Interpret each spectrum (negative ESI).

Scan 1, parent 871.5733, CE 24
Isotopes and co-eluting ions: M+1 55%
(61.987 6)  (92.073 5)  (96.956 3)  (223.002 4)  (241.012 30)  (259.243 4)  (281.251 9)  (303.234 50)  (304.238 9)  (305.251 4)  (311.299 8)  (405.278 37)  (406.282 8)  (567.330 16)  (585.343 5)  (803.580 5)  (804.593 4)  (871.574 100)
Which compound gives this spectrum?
The ion is C47H84O12P-. Likely class: Glycerophospholipids. Estimated probability 1.00. tR 11.5 min.
Peaks:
  871.574: C47H84O12P- precursor
  585.343: C27H54O11P-
  567.330: C27H52O10P-
  405.278: C21H42O5P-
  303.234: C20H31O2-
  259.243: C19H31-
  241.012: C6H10O8P-
  223.002: C6H8O7P-

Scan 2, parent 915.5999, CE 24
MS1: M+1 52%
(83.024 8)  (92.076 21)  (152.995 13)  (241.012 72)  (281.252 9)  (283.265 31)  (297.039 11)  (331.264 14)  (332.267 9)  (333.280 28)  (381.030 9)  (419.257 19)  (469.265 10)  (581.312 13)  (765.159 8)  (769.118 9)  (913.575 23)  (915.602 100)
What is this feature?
PI 18:0_22:3, C49H89O13P, [M-H]-; phosphatidylinositol by its class-specific fragments. tR 11.8 min.
Peaks:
  915.602: C49H88O13P- precursor
  581.312: C27H50O11P-
  419.257: C21H40O6P-
  333.280: C22H37O2-
  297.039: C9H14O9P-
  283.265: C18H35O2-
  241.012: C6H10O8P-
  152.995: C3H6O5P-

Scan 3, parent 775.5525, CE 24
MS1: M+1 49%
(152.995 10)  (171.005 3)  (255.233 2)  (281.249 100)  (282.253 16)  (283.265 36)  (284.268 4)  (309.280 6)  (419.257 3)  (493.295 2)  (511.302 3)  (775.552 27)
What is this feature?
Head-group and chain ions give phosphatidylglycerol (or its isomer BMP): PG 18:0_18:1, C42H81O10P, [M-H]-. tR 11.8 min.
Peaks:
  775.552: C42H80O10P- precursor
  309.280: C20H37O2-
  283.265: C18H35O2-
  281.249: C18H33O2-
  152.995: C3H6O5P-

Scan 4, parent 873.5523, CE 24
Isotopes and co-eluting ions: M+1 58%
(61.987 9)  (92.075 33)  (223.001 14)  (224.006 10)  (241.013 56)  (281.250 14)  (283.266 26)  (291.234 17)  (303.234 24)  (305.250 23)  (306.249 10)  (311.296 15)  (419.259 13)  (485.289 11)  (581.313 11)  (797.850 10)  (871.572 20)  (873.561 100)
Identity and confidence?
Fragments are those of a phosphatidylinositol. Mass fits PI 18:0_19:3, C46H83O13P, as [M-H]-. tR 11.5 min.
Peaks:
  873.561: C46H82O13P- precursor
  485.289: C22H46O9P-
  419.259: C21H40O6P-
  311.296: C20H39O2-
  303.234: C20H31O2-
  291.234: C19H31O2-
  283.266: C18H35O2-
  281.250: C18H33O2-
  241.013: C6H10O8P-
  223.001: C6H8O7P-

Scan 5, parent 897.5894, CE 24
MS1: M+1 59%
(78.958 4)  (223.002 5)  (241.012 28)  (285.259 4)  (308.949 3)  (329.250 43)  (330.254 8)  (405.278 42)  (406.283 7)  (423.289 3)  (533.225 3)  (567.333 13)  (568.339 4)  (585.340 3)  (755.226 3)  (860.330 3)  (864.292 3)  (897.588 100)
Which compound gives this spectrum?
The ion is C49H86O12P-. Estimated probability 1.00. tR 11.5 min.
Peaks:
  897.588: C49H86O12P- precursor
  423.289: C21H44O6P-
  405.278: C21H42O5P-
  329.250: C22H33O2-
  285.259: C21H33-
  241.012: C6H10O8P-
  223.002: C6H8O7P-

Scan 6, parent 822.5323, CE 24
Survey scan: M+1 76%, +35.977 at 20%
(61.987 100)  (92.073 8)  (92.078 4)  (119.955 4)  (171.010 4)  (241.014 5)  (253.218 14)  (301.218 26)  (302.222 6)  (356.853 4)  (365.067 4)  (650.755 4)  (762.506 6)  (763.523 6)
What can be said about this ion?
phosphatidylcholine; PC 16:1_20:5; C44H76NO8P; [M+HCOO]-. tR 11.4 min.
Peaks:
  365.067: C20H13O7-
  301.218: C20H29O2-
  253.218: C16H29O2-
  92.073: C3H10NO2-

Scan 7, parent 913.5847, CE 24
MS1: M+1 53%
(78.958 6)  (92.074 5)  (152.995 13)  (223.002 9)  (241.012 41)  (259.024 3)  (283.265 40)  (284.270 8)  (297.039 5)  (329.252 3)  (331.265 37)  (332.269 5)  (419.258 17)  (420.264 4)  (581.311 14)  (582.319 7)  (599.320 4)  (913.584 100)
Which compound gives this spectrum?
Fragments are those of a phosphatidylinositol. Mass fits PI 18:0_22:4, C49H87O13P, as [M-H]-. tR 11.6 min.
Peaks:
  913.584: C49H86O13P- precursor
  599.320: C27H52O12P-
  581.311: C27H50O11P-
  419.258: C21H40O6P-
  331.265: C22H35O2-
  297.039: C9H14O9P-
  283.265: C18H35O2-
  259.024: C6H12O9P-
  241.012: C6H10O8P-
  223.002: C6H8O7P-

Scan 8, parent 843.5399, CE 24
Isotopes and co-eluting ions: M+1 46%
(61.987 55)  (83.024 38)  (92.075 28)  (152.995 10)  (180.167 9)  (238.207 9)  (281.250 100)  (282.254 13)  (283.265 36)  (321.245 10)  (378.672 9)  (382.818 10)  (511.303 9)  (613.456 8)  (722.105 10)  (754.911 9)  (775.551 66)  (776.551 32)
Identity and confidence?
The ion is C43H81NaO12P-. This ion alone may not settle the call. Estimated probability 0.95. tR 11.8 min.
Peaks:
  775.551: C42H80O10P- (CHNaO2 lost)
  511.303: C22H49NaO9P-
  321.245: C20H33O3-
  283.265: C18H35O2-
  281.250: C18H33O2-
  152.995: CH7NaO5P-

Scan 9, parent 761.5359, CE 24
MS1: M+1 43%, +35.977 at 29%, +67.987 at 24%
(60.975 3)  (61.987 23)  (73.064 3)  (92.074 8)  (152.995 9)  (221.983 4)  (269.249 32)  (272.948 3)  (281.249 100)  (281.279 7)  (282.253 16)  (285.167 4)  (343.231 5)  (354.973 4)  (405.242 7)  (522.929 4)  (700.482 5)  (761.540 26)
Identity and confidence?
Lipid: PG 17:0_18:1 (C41H79O10P, [M-H]-). tR 11.5 min.
Peaks:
  761.540: C41H78O10P- precursor
  405.242: C20H38O6P-
  281.249: C18H33O2-
  269.249: C17H33O2-

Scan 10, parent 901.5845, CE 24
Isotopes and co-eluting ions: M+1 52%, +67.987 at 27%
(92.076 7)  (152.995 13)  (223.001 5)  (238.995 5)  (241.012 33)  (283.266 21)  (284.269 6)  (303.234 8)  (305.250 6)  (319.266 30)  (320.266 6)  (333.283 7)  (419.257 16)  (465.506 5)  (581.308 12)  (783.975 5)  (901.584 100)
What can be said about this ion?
Level 3: PI 18:0_21:3 | C48H87O13P | [M-H]-. Double-bond positions are not determined. tR 11.7 min.
Peaks:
  901.584: C48H86O13P- precursor
  465.506: C32H65O-
  419.257: C21H40O6P-
  319.266: C21H35O2-
  305.250: C20H33O2-
  303.234: C20H31O2-
  283.266: C18H35O2-
  241.012: C6H10O8P-
  223.001: C6H8O7P-

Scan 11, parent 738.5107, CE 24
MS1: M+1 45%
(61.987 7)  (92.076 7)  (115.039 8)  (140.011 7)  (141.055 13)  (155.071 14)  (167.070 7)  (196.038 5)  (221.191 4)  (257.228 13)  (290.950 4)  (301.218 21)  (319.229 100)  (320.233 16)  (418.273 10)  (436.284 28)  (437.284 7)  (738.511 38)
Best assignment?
The ion is C41H73NO8P-. Estimated probability 1.00. tR 11.5 min.
Peaks:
  738.511: C41H73NO8P- precursor
  437.284: C25H42O4P-
  436.284: C21H43NO6P-
  418.273: C21H41NO5P-
  319.229: C20H31O3-
  301.218: C20H29O2-
  257.228: C19H29-
  221.191: C15H25O-
  196.038: C5H11NO5P-
  155.071: C8H11O3-

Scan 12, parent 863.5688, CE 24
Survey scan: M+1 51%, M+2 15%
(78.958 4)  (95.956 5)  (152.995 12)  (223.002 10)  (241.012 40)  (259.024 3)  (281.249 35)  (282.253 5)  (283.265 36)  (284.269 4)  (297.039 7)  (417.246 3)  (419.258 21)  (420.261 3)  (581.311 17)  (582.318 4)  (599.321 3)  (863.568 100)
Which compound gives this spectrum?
[M-H]- of PI 18:0_18:1, C45H85O13P (rule-based lipid annotation). tR 11.7 min.
Peaks:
  863.568: C45H84O13P- precursor
  599.321: C27H52O12P-
  581.311: C27H50O11P-
  419.258: C21H40O6P-
  297.039: C9H14O9P-
  283.265: C18H35O2-
  281.249: C18H33O2-
  241.012: C6H10O8P-
  223.002: C6H8O7P-

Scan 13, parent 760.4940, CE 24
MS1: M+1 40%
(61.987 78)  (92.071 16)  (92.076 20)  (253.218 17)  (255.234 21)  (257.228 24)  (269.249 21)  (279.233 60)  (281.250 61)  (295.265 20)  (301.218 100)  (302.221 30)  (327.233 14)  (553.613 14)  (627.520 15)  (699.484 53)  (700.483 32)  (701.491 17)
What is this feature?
The ion is C41H72NNaO8P-. This ion alone may not settle the call. Estimated probability 0.92. tR 11.7 min.
Peaks:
  327.233: C22H31O2-
  301.218: C20H29O2-
  295.265: C19H35O2-
  281.250: C18H33O2-
  279.233: C18H31O2-
  269.249: C17H33O2-
  257.228: C19H29-
  255.234: C16H31O2-
  253.218: C16H29O2-
  92.071: C3H10NO2-

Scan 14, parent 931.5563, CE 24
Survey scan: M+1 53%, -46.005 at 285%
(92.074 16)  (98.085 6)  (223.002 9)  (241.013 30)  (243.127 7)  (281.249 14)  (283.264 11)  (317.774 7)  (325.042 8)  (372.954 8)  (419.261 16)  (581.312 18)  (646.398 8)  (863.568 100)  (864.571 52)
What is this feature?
The ion is C46H85NaO15P-. This ion alone may not settle the call. Estimated probability 0.98. tR 11.7 min.
Peaks:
  863.568: C45H84O13P- (CHNaO2 lost)
  581.312: C27H50O11P-
  419.261: C28H35O3-
  283.264: C18H35O2-
  281.249: C18H33O2-

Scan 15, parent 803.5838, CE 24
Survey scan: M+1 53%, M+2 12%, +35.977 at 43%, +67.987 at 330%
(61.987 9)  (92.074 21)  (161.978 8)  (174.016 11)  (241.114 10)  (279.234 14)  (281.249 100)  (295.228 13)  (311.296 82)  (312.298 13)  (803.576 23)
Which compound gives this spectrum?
Ion C44H84O10P-, likely [M-H]- of C44H85O10P; structure open. Estimated probability 0.93. tR 11.6 min.
Peaks:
  803.576: C44H84O10P- precursor
  311.296: C20H39O2-
  295.228: C18H31O3-
  281.249: C18H33O2-
  279.234: C18H31O2-

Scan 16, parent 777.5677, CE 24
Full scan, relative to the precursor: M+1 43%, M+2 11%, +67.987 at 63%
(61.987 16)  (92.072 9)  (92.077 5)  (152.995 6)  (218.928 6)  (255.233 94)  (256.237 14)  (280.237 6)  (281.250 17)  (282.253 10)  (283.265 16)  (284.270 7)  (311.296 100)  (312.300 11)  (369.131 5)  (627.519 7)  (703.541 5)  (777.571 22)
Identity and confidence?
[M-H]- of PG 16:0_20:0, C42H83O10P (rule-based lipid annotation). tR 11.5 min.
Peaks:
  777.571: C42H82O10P- precursor
  311.296: C20H39O2-
  283.265: C18H35O2-
  281.250: C18H33O2-
  255.233: C16H31O2-

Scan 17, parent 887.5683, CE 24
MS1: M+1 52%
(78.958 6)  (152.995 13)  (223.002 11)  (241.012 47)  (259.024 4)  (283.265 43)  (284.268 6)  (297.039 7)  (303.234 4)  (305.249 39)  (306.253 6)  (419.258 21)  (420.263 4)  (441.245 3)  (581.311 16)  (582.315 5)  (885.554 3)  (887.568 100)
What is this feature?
Fragments are those of a phosphatidylinositol. Mass fits PI 18:0_20:3, C47H85O13P, as [M-H]-. tR 11.4 min.
Peaks:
  887.568: C47H84O13P- precursor
  581.311: C27H50O11P-
  441.245: C30H33O3-
  419.258: C21H40O6P-
  305.249: C20H33O2-
  303.234: C20H31O2-
  297.039: C9H14O9P-
  283.265: C18H35O2-
  241.012: C6H10O8P-
  223.002: C6H8O7P-

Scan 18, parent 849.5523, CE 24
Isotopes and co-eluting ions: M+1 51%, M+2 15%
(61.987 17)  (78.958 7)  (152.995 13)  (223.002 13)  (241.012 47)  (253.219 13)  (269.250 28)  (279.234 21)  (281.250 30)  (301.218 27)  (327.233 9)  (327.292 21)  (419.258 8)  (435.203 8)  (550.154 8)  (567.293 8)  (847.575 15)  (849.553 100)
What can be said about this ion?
PI 17:0_18:1, C44H83O13P, [M-H]-; phosphatidylinositol by its class-specific fragments. tR 11.6 min.
Peaks:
  849.553: C44H82O13P- precursor
  435.203: C23H31O8-
  419.258: C21H40O6P-
  327.292: C20H39O3-
  327.233: C22H31O2-
  301.218: C20H29O2-
  281.250: C18H33O2-
  279.234: C18H31O2-
  269.250: C17H33O2-
  241.012: C6H10O8P-
  223.002: C6H8O7P-
  152.995: C3H6O5P-

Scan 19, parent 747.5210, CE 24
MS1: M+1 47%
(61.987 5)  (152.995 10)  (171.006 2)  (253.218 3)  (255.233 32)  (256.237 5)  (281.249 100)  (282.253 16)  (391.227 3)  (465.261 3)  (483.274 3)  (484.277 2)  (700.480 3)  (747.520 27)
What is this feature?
PG 16:0_18:1, C40H77O10P, [M-H]-; phosphatidylglycerol (or its isomer BMP) by its class-specific fragments. tR 11.5 min.
Peaks:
  747.520: C40H76O10P- precursor
  281.249: C18H33O2-
  255.233: C16H31O2-

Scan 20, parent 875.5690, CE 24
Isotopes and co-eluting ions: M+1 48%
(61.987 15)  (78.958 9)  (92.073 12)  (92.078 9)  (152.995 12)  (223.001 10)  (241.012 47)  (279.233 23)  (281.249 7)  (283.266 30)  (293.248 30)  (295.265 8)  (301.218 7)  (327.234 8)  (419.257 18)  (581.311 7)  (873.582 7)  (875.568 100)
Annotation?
[M-H]- of PI 18:0_19:2, C46H85O13P (rule-based lipid annotation). tR 11.7 min.
Peaks:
  875.568: C46H84O13P- precursor
  581.311: C27H50O11P-
  419.257: C21H40O6P-
  327.234: C22H31O2-
  301.218: C20H29O2-
  295.265: C19H35O2-
  293.248: C19H33O2-
  281.249: C18H33O2-
  279.233: C18H31O2-
  241.012: C6H10O8P-
  223.001: C6H8O7P-
  152.995: C3H6O5P-

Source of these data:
Organism: Homo sapiens
Instrument: Thermo Q Exactive Orbitrap
This injection: strain: THP1; material: cultured cells; genotype: IFITM3 overexpression; chromatography: Reversed phase; ACQUITY UPLC HSS T3 (150 x 2.1mm,1.8um); group: THP1 Oe-IFITM3
Data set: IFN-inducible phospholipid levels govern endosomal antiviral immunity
